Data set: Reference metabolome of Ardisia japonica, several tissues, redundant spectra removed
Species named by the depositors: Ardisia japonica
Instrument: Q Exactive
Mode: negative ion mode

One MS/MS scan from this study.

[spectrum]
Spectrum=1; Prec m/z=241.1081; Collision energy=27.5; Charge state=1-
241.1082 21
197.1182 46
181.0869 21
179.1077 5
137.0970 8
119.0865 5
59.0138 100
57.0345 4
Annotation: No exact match. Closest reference: 12-hydroxyjasmonic acid, O=C(O)CC1CCC(=O)C1CC=CCCO ([M-H]- 225.1132), shifted by +15.9949 (+O). 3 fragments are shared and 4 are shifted. That gives C12H18O5 ([M-H]-). The scaffold is a hypothesis.
Assigned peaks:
  241.1082 = C12H17O5- (precursor)
  197.1182 = C11H17O3- (loss of CO2)
  181.0869 = C10H13O3- (loss of C2H4O2)
  179.1077 = C11H15O2- (loss of CH2O3)
  59.0138 = C2H3O2-
  57.0345 = C3H5O-
